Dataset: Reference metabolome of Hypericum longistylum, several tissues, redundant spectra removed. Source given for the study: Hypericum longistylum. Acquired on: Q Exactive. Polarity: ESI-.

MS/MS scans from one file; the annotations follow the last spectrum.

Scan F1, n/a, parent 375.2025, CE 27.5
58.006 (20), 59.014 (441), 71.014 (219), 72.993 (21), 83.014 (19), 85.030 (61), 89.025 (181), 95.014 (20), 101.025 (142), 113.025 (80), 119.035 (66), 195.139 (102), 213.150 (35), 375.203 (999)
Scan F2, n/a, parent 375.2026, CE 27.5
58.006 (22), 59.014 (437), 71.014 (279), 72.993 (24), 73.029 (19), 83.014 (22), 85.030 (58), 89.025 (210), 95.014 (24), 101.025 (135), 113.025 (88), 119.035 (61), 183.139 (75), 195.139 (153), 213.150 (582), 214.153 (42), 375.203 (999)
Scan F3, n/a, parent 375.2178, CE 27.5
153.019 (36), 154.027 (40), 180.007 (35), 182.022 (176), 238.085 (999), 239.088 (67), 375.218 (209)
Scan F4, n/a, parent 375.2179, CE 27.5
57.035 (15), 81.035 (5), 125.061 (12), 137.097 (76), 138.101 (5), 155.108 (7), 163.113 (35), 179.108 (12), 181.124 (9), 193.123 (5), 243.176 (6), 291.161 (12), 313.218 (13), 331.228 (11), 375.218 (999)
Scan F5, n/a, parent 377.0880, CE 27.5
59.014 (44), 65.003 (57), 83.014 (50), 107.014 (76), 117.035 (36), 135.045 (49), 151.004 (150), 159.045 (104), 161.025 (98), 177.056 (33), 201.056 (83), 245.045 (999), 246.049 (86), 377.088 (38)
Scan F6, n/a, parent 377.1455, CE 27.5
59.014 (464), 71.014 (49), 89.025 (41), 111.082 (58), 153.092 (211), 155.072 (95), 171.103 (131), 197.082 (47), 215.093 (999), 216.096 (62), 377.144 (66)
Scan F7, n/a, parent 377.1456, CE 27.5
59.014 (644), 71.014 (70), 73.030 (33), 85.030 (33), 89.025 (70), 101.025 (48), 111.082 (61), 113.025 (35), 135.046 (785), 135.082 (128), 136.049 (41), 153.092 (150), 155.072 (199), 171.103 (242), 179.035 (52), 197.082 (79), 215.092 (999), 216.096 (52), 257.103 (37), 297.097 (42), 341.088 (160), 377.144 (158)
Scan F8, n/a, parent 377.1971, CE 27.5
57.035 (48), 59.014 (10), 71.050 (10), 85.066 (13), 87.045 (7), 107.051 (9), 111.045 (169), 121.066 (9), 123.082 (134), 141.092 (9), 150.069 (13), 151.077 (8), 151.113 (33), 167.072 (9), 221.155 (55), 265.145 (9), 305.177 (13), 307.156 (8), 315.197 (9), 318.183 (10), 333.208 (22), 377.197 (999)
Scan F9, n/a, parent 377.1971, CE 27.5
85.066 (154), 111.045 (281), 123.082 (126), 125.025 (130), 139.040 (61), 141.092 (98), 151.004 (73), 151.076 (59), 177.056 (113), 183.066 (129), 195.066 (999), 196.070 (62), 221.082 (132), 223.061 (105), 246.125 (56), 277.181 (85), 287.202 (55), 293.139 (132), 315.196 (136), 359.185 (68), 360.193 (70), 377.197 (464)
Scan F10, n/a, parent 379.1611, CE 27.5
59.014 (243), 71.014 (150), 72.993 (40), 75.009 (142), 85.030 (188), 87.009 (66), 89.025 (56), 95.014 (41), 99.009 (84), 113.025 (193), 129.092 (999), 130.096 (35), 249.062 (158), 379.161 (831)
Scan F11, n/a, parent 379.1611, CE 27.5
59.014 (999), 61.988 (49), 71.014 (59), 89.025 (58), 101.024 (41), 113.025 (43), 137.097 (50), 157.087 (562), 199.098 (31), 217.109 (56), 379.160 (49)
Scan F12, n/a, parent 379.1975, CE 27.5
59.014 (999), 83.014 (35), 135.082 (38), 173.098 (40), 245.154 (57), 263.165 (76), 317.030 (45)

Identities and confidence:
F1 (375.2025): Ion C18H31O8-, likely [M-H]- of C18H32O8; structure open.
Assigned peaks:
  375.203 precursor
  213.150 C12H21O3- (C6H10O5 lost)
  195.139 C12H19O2- (C6H12O6 lost)
  119.035 C4H7O4-
  113.025 C5H5O3-
  101.025 C4H5O3-
  95.014 C5H3O2-
  89.025 C3H5O3-
  85.030 C4H5O2-
  83.014 C4H3O2-
  72.993 C2HO3-
  71.014 C3H3O2-
  59.014 C2H3O2-
Ranked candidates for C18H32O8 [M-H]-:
  O=C(O)CCCCCCCC=CCCOC1OC(CO)C(O)C(O)C1O (25%)
  something else (75%)
F2 (375.2026): Ion C18H31O8-, likely [M-H]- of C18H32O8; structure open.
Assigned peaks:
  375.203 precursor
  213.150 C12H21O3- (C6H10O5 lost)
  195.139 C12H19O2- (C6H12O6 lost)
  183.139 C11H19O2- (C7H12O6 lost)
  119.035 C4H7O4-
  113.025 C5H5O3-
  101.025 C4H5O3-
  95.014 C5H3O2-
  89.025 C3H5O3-
  85.030 C4H5O2-
  72.993 C2HO3-
  71.014 C3H3O2-
  59.014 C2H3O2-
Ranked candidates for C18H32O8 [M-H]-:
  O=C(O)CCCCCCCC=CCCOC1OC(CO)C(O)C(O)C1O (25%)
  something else (75%)
F3 (375.2178): Composition C22H31O5-; not identified further.
Assigned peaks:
  375.218 precursor
  238.085 C12H14O5-•
  182.022 C8H6O5-•
F4 (375.2179): Composition C22H31O5-; not identified further.
Assigned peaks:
  375.218 precursor
  331.228 C21H31O3- (CO2 lost)
  313.218 C21H29O2- (CH2O3 lost)
  291.161 C17H23O4- (C5H8O lost)
  243.176 C17H23O- (C5H8O4 lost)
  193.123 C12H17O2- (C10H14O3 lost)
  181.124 C11H17O2- (C11H14O3 lost)
  179.108 C11H15O2- (C11H16O3 lost)
  163.113 C11H15O-
  155.108 C9H15O2-
  137.097 C9H13O-
  125.061 C7H9O2-
  81.035 C5H5O-
  57.035 C3H5O-
F5 (377.0880): Ion C18H17O9-, likely [M-H]- of C18H18O9; structure open. Likely class: Organooxygen compounds.
Assigned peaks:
  377.088 precursor
  245.045 C13H9O5- (C5H8O4 lost)
  201.056 C12H9O3- (C6H8O6 lost)
  161.025 C9H5O3-
  159.045 C10H7O2-
  135.045 C8H7O2-
  83.014 C4H3O2-
  65.003 C4HO-
  59.014 C2H3O2-
F6 (377.1455): Ion C16H25O10-, likely [M-H]- of C16H26O10; structure open.
Assigned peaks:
  377.144 precursor
  215.093 C10H15O5- (C6H10O5 lost)
  197.082 C10H13O4- (C6H12O6 lost)
  171.103 C9H15O3-
  155.072 C8H11O3-
  153.092 C9H13O2-
  111.082 C7H11O-
  89.025 C3H5O3-
  71.014 C3H3O2-
  59.014 C2H3O2-
F7 (377.1456): Ion C16H25O10-, likely [M-H]- of C16H26O10; structure open.
Assigned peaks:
  377.144 precursor
  297.097 C14H17O7- (C2H8O3 lost)
  215.092 C10H15O5- (C6H10O5 lost)
  197.082 C10H13O4- (C6H12O6 lost)
  179.035 C9H7O4- (C7H18O6 lost)
  171.103 C9H15O3-
  155.072 C8H11O3-
  153.092 C9H13O2-
  135.082 C9H11O-
  135.046 C8H7O2-
  111.082 C7H11O-
  101.025 C4H5O3-
  89.025 C3H5O3-
  71.014 C3H3O2-
  59.014 C2H3O2-
F8 (377.1971): Composition C21H29O6-; not identified further.
Assigned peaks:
  377.197 precursor
  333.208 C20H29O4- (CO2 lost)
  315.197 C20H27O3- (CH2O3 lost)
  307.156 C17H23O5- (C4H6O lost)
  305.177 C18H25O4- (C3H4O2 lost)
  265.145 C15H21O4- (C6H8O2 lost)
  221.155 C14H21O2- (C7H8O4 lost)
  167.072 C9H11O3-
  151.113 C10H15O-
  151.077 C9H11O2-
  141.092 C8H13O2-
  123.082 C8H11O-
  121.066 C8H9O-
  111.045 C6H7O2-
  107.051 C7H7O-
  87.045 C4H7O2-
  85.066 C5H9O-
  71.050 C4H7O-
  59.014 C2H3O2-
  57.035 C3H5O-
F9 (377.1971): Composition C21H29O6-; not identified further.
Assigned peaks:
  377.197 precursor
  315.196 C20H27O3- (CH2O3 lost)
  293.139 C16H21O5- (C5H8O lost)
  287.202 C19H27O2- (C2H2O4 lost)
  277.181 C17H25O3- (C4H4O3 lost)
  223.061 C11H11O5- (C10H18O lost)
  221.082 C12H13O4- (C9H16O2 lost)
  195.066 C10H11O4- (C11H18O2 lost)
  183.066 C9H11O4- (C12H18O2 lost)
  177.056 C10H9O3-
  151.076 C9H11O2-
  141.092 C8H13O2-
  139.040 C7H7O3-
  125.025 C6H5O3-
  123.082 C8H11O-
  111.045 C6H7O2-
  85.066 C5H9O-
F10 (379.1611): Ion C16H27O10-, likely [M-H]- of C16H28O10; structure open. Likely class: Fatty Acyls.
Assigned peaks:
  379.161 precursor
  249.062 C9H13O8- (C7H14O2 lost)
  129.092 C7H13O2-
  113.025 C5H5O3-
  99.009 C4H3O3-
  95.014 C5H3O2-
  89.025 C3H5O3-
  87.009 C3H3O3-
  85.030 C4H5O2-
  75.009 C2H3O3-
  72.993 C2HO3-
  71.014 C3H3O2-
  59.014 C2H3O2-
F11 (379.1611): Composition C16H27O10-; not identified further.
Assigned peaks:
  379.160 precursor
  217.109 C10H17O5- (C6H10O5 lost)
  157.087 C8H13O3-
  137.097 C9H13O-
  113.025 C5H5O3-
  101.024 C4H5O3-
  89.025 C3H5O3-
  71.014 C3H3O2-
  59.014 C2H3O2-
F12 (379.1975): Formula only (level 4): ion C17H31O9-; adduct uncertain.
Assigned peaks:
  263.165 C16H23O3- (CH8O6 lost)
  245.154 C16H21O2- (CH10O7 lost)
  173.098 C12H13O-
  59.014 C2H3O2-
